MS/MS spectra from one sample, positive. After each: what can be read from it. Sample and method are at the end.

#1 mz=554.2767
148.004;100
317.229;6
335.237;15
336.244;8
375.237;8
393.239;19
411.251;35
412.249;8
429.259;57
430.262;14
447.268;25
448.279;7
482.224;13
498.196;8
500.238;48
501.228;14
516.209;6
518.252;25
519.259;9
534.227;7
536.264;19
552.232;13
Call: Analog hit: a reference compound | CC(CCC(=O)NCCS(=O)(=O)O)C1C(O)CC2C3C(O)CC4CC(O)CCC4(C)C3CCC21C | [M+Na]+ | delta +15.9949 | +O. So [M+Na]+ of C26H45NO8S. The scaffold is a hypothesis. Retention time: 4.0 min.
Annotated peaks: 148.004 = C2H7NNaO3S+; 429.259 = C24H38NaO5+ loss of C2H7NO3S; 447.268 = C24H40NaO6+ loss of C2H5NO2S; 536.264 = C26H43NNaO7S+ loss of H2O

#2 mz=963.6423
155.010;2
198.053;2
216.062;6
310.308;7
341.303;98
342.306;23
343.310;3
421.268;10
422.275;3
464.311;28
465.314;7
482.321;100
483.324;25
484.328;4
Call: Ion formula C46H97N2O14P2+; adduct and structure open. Retention time: 6.4 min.
Annotated peaks: 216.062 = C5H15NO6P+; 310.308 = C20H40NO+; 341.303 = C21H41O3+

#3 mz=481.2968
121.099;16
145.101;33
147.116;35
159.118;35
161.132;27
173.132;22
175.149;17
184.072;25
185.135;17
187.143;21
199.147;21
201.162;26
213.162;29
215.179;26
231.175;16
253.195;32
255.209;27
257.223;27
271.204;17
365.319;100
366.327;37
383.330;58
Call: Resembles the [M+H-2H2O]+ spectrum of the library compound (CC(CCCC(C)(O)COS(=O)(=O)O)C1CCC2C3C(O)CC4CC(O)CCC4(C)C3CC(O)C12C, m/z 497.2931); the precursor differs by -O. That gives C27H45O5S+. The link is tentative. Retention time: 5.5 min.
Annotated peaks: 145.101 = C11H13+; 147.116 = C11H15+; 161.132 = C12H17+; 173.132 = C13H17+; 175.149 = C13H19+; 185.135 = C11H21S+; 199.147 = C15H19+; 201.162 = C15H21+; 213.162 = C16H21+; 215.179 = C16H23+; 253.195 = C19H25+; 255.209 = C19H27+; 383.330 = C27H43O+ loss of H2O4S

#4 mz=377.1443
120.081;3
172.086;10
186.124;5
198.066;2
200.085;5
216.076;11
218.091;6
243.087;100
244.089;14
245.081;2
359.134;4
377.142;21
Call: C17H20N4O6, seen as [M+H]+; assigned to Riboflavin, Cc1cc2nc3c(=O)[nH]c(=O)nc-3n(CC(O)C(O)C(O)CO)c2cc1C. Retention time: 2.8 min.
Possible structures for C17H20N4O6 [M+H]+ (probability): Riboflavin, Cc1cc2nc3c(=O)[nH]c(=O)nc-3n(CC(O)C(O)C(O)CO)c2cc1C, p=93%; other, p=7%
Annotated peaks: 172.086 = C10H10N3+; 186.124 = C8H16N3O2+ loss of C9H5NO4; 216.076 = C11H10N3O2+ loss of C6H11NO4; 218.091 = C11H12N3O2+ loss of C6H9NO4; 377.142 = C17H21N4O6+ precursor

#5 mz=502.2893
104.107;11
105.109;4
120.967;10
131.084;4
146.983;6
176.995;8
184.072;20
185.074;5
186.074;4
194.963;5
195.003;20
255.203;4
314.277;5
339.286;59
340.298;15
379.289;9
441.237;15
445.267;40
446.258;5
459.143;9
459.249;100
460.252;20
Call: C23H46NNaO7P+; most likely C23H46NO7P as [M+Na]+. No structure assigned. Retention time: 6.0 min.
Annotated peaks: 104.107 = C5H14NO+; 120.967 = C2H2O4P+; 131.084 = C10H11+; 195.003 = C3H9NaO6P+; 441.237 = C21H39NaO6P+ loss of C2H7NO; 459.249 = C21H41NaO7P+ loss of C2H5N

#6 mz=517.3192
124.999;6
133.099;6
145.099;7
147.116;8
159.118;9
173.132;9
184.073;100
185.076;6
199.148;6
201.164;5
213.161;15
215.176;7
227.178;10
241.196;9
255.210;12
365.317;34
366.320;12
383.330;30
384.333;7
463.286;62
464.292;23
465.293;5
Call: C27H49O7S+ fits the precursor and fragments; [M+H]+ of C27H48O7S. Structure not assigned. Retention time: 5.5 min.
Annotated peaks: 147.116 = C11H15+; 173.132 = C13H17+; 199.148 = C15H19+; 201.164 = C15H21+; 213.161 = C16H21+; 227.178 = C17H23+; 255.210 = C19H27+; 383.330 = C24H47OS+ loss of C3H2O6; 463.286 = C27H43O4S+ loss of 3 H2O

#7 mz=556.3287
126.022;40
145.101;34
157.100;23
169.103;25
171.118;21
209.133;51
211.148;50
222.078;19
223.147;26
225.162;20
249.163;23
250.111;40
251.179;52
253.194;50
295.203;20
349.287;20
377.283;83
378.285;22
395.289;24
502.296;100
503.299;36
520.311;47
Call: Ion formula C29H50NO7S+; adduct and structure open. Retention time: 4.3 min.
Annotated peaks: 126.022 = C2H8NO3S+; 145.101 = C11H13+; 157.100 = C12H13+; 169.103 = C10H17S+; 209.133 = C16H17+; 211.148 = C16H19+; 222.078 = C8H16NO4S+; 223.147 = C17H19+; 225.162 = C17H21+; 249.163 = C19H21+; 250.111 = C10H20NO4S+; 251.179 = C19H23+; 253.194 = C19H25+; 295.203 = C21H27O+; 349.287 = C26H37+; 502.296 = C29H44NO4S+ loss of 3 H2O; 520.311 = C29H46NO5S+ loss of 2 H2O

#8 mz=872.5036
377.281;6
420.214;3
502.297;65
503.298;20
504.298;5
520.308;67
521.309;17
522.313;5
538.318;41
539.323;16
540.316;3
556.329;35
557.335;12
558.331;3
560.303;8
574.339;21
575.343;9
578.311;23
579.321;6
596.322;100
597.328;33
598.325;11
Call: Unknown. Retention time: 4.4 min.

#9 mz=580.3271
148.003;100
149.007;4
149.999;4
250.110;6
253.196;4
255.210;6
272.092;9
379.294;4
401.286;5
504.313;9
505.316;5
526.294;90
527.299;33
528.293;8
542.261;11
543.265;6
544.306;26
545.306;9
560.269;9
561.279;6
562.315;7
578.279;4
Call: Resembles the [M+Na]+ spectrum of (((3a,7a,14a)-3,7,14-trihydroxy-24-oxocholan-24-yl)amino)ethanesulfonic acid (CC(CCC(=O)NCCS(=O)(=O)O)C1CCC2(O)C3C(O)CC4CC(O)CCC4(C)C3CCC12C, m/z 538.2809); the precursor differs by +C3H6. Ion C29H51NNaO7S+, neutral C29H51NO7S. The formula is firmer than the structure. Retention time: 4.8 min.
Annotated peaks: 149.999 = C5H5NNaOS+; 250.110 = C10H20NO4S+; 255.210 = C19H27+; 379.294 = C25H40NaO+; 562.315 = C29H49NNaO6S+ loss of H2O

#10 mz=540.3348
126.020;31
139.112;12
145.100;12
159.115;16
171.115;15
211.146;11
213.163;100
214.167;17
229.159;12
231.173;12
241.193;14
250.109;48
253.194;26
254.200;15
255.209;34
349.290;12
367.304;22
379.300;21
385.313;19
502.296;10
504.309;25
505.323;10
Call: Ion formula C29H50NO6S+; adduct and structure open. Retention time: 5.0 min.
Annotated peaks: 126.020 = C2H8NO3S+; 139.112 = C9H15O+; 145.100 = C11H13+; 171.115 = C13H15+; 211.146 = C16H19+; 213.163 = C16H21+; 231.173 = C16H23O+; 241.193 = C18H25+; 250.109 = C10H20NO4S+; 253.194 = C19H25+; 255.209 = C19H27+; 367.304 = C23H43OS+ loss of C6H7NO5; 385.313 = C23H45O2S+ loss of C6H5NO4; 504.309 = C29H46NO4S+ loss of 2 H2O

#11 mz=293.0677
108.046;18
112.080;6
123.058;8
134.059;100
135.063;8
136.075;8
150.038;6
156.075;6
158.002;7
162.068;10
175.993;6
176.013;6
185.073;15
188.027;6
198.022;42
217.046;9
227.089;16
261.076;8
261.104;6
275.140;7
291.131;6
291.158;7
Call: Level 3: C12H12N4O3S | [M+H]+ | N4-Acetylsulfadiazine or isomer | CC(=O)Nc1ccc(S(=O)(=O)Nc2ncccn2)cc1. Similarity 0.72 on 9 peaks. Retention time: 2.4 min.
Annotated peaks: 134.059 = C8H8NO+ loss of C4H5N3O2S; 136.075 = C8H10NO+ loss of C4H3N3O2S; 158.002 = C4H4N3O2S+ loss of C8H9NO; 198.022 = C8H8NO3S+ loss of C4H5N3

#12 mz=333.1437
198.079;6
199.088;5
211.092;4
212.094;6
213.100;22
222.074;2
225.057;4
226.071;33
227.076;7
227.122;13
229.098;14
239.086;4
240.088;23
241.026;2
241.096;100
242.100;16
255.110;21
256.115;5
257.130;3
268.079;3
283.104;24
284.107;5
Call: C17H21N2O5+; most likely C17H20N2O5 as [M+H]+. No structure assigned. Retention time: 3.7 min.
Annotated peaks: 226.071 = C10H12NO5+ loss of C7H9N; 229.098 = C13H13N2O2+ loss of C4H8O3; 241.096 = C14H13N2O2+ loss of C3H8O3; 255.110 = C15H15N2O2+ loss of C2H6O3

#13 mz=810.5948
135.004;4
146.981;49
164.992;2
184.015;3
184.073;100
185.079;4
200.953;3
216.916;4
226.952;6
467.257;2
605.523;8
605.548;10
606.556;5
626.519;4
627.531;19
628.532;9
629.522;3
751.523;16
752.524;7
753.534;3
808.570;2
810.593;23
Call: Ion formula C44H86NNaO8P+; adduct and structure open. Retention time: 8.5 min.
Annotated peaks: 135.004 = C5H4NaO3+; 146.981 = C2H5NaO4P+; 751.523 = C41H77NaO8P+ loss of C3H9N; 810.593 = C44H86NNaO8P+ precursor

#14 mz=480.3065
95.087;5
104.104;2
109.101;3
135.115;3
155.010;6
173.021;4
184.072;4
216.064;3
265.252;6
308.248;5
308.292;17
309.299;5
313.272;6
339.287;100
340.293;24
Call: LPE 18:1, C23H46NO7P, [M+H]+; lysophosphatidylethanolamine by its class-specific fragments. Retention time: 6.0 min.
Annotated peaks: 155.010 = C3H8O5P+; 265.252 = C18H33O+; 308.292 = C20H38NO+ loss of C3H9O6P; 313.272 = C19H37O3+ loss of C4H10NO4P; 339.287 = C21H39O3+ loss of C2H8NO4P

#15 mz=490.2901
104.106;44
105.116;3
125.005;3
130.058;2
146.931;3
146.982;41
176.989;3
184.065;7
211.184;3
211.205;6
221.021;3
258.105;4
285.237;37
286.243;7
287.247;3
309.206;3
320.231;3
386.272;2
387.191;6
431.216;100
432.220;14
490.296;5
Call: [M+Na]+ of LPC 14:0, C22H46NO7P. Retention time: 5.4 min.
Annotated peaks: 104.106 = C5H14NO+; 146.982 = C2H5NaO4P+; 211.205 = C14H27O+; 387.191 = C17H33NaO6P+ loss of C5H13NO; 431.216 = C19H37NaO7P+ loss of C3H9N

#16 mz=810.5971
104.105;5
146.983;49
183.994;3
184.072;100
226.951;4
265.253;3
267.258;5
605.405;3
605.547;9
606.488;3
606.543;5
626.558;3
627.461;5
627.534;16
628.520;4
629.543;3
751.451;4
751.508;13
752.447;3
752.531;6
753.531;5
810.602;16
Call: Ion formula C44H86NNaO8P+; adduct and structure open. Retention time: 7.8 min.

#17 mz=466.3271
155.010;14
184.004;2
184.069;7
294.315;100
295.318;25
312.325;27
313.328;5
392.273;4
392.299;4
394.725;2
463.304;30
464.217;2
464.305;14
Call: C23H49NO6P+; most likely C23H48NO6P as [M+H]+. No structure assigned. Likely class: Glycerophospholipids. Retention time: 6.6 min.
Possible structures for C23H48NO6P [M+H]+ (probability): CCCCCCCCC=CCCCCCCCCNCCOP(=O)(O)OCC(O)CO (in silico), p=9%; other, p=91%
Annotated peaks: 155.010 = C3H8O5P+; 294.315 = C20H40N+ loss of C3H9O6P; 312.325 = C20H42NO+ loss of C3H7O5P

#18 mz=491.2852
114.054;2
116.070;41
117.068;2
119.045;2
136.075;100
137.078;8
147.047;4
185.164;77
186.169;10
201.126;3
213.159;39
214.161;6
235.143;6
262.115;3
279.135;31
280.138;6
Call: C25H39N4O6+; most likely C25H38N4O6 as [M+H]+. No structure assigned. Retention time: 3.0 min.
Possible structures for C25H38N4O6 [M+H]+ (probability): CC(C)CC(N)C(=O)NC(C(=O)NC(Cc1ccc(O)cc1)C(=O)N1CCCC1C(=O)O)C(C)C (in silico), p=8%; CCC(C)C(N)C(=O)NC(C(=O)NC(Cc1ccc(O)cc1)C(=O)N1CCCC1C(=O)O)C(C)C (in silico), p=3%; other, p=89%
Annotated peaks: 116.070 = C5H10NO2+; 136.075 = C8H10NO+; 185.164 = C10H21N2O+; 213.159 = C11H21N2O2+; 235.143 = C13H19N2O2+; 279.135 = C14H19N2O4+

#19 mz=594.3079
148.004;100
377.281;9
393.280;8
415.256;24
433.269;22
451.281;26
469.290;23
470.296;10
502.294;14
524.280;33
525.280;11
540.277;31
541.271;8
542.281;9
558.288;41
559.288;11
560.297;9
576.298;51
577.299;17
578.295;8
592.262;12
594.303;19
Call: Ion formula probably C29H49NNaO8S+. Retention time: 4.1 min.
Annotated peaks: 469.290 = C27H42NaO5+ loss of C2H7NO3S; 576.298 = C29H47NNaO7S+ loss of H2O; 594.303 = C29H49NNaO8S+ precursor

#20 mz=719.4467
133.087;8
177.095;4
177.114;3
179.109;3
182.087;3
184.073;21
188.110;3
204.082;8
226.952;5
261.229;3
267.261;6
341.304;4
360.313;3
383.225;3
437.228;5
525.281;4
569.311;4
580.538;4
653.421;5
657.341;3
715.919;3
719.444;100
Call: No annotation. Retention time: 7.7 min.

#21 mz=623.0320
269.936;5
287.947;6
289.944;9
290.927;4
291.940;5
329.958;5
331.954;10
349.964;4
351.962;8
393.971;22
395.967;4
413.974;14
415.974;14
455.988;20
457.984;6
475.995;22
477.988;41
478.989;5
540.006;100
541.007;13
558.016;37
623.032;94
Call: Unknown. Retention time: 4.4 min.

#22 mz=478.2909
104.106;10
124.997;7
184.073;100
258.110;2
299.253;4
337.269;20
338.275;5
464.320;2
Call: Ion formula C23H45NO7P+; adduct and structure open. Retention time: 5.7 min.
Annotated peaks: 104.106 = C5H14NO+; 184.073 = C5H15NO4P+

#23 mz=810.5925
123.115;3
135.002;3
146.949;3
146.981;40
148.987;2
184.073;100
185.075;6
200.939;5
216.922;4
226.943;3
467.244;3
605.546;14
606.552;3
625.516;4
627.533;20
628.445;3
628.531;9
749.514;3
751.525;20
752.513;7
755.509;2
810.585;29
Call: Ion formula C44H86NNaO8P+; adduct and structure open. Retention time: 8.5 min.
Annotated peaks: 146.981 = C2H5NaO4P+; 751.525 = C41H77NaO8P+ loss of C3H9N; 752.513 = C40H76NNaO8P+ loss of C4H10

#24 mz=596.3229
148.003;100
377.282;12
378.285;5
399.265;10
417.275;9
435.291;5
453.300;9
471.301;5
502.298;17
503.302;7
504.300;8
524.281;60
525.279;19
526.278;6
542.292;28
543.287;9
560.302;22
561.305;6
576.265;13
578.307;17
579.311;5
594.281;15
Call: C29H51NO8S, [M+Na]+: CC(CCC(O)C(C)C(=O)NCCS(=O)(=O)O)C1CCC2C3C(O)CC4CC(O)CCC4(C)C3CC(O)C12C or an isomer (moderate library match). Retention time: 4.4 min.
Annotated peaks: 578.307 = C29H49NNaO7S+ loss of H2O

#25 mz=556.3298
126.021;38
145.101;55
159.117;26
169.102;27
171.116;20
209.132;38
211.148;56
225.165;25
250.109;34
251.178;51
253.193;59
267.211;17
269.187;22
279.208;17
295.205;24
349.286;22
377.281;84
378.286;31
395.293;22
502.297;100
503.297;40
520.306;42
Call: Ion formula C29H50NO7S+; adduct and structure open. Retention time: 4.3 min.
Annotated peaks: 126.021 = C2H8NO3S+; 145.101 = C11H13+; 159.117 = C12H15+; 169.102 = C13H13+; 171.116 = C13H15+; 209.132 = C16H17+; 211.148 = C16H19+; 251.178 = C19H23+; 253.193 = C19H25+; 269.187 = C19H25O+; 279.208 = C21H27+; 295.205 = C21H27O+; 349.286 = C26H37+; 377.281 = C27H37O+ loss of C2H13NO6S; 395.293 = C27H39O2+ loss of C2H11NO5S; 502.297 = C29H44NO4S+ loss of 3 H2O; 520.306 = C29H46NO5S+ loss of 2 H2O

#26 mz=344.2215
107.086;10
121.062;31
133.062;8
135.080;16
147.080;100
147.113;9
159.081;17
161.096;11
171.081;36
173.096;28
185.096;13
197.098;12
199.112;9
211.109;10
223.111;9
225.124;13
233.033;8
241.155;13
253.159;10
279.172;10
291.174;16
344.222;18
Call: Ion formula C21H30NO3+; adduct and structure open. Retention time: 3.6 min.
Annotated peaks: 107.086 = C8H11+; 135.080 = C9H11O+; 147.080 = C10H11O+ loss of C11H19NO2; 159.081 = C11H11O+ loss of C10H19NO2; 161.096 = C11H13O+ loss of C10H17NO2; 171.081 = C12H11O+ loss of C9H19NO2; 173.096 = C12H13O+ loss of C9H17NO2; 185.096 = C13H13O+ loss of C8H17NO2; 199.112 = C14H15O+ loss of C7H15NO2; 211.109 = C15H15O+ loss of C6H15NO2; 253.159 = C18H21O+ loss of C3H9NO2; 279.172 = C20H23O+ loss of CH7NO2; 291.174 = C21H23O+ loss of 2 H2O + NH3; 344.222 = C21H30NO3+ precursor

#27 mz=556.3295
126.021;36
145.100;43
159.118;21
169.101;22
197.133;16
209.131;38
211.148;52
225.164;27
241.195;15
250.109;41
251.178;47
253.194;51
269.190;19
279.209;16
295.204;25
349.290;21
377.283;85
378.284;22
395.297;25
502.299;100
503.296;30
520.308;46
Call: Ion formula C29H50NO7S+; adduct and structure open. Likely class: Steroids and steroid derivatives. Retention time: 4.3 min.
Annotated peaks: 126.021 = C2H8NO3S+; 145.100 = C11H13+; 169.101 = C13H13+; 197.133 = C15H17+; 209.131 = C16H17+; 211.148 = C16H19+; 225.164 = C17H21+; 241.195 = C18H25+; 250.109 = C10H20NO4S+; 251.178 = C19H23+; 253.194 = C19H25+; 279.209 = C21H27+; 295.204 = C21H27O+; 377.283 = C27H37O+ loss of C2H13NO6S; 502.299 = C29H44NO4S+ loss of 3 H2O; 520.308 = C29H46NO5S+ loss of 2 H2O

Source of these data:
Source given for the study: animalia
Acquired on: maXis
Preparation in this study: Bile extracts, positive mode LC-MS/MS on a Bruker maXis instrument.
This injection: method: positive mode LC-MS/MS, maXis; material: bile
Study: Bile Extracts from over 1600 animals Positive mode
Keywords: Bile Acids, Animals, Bile Salts
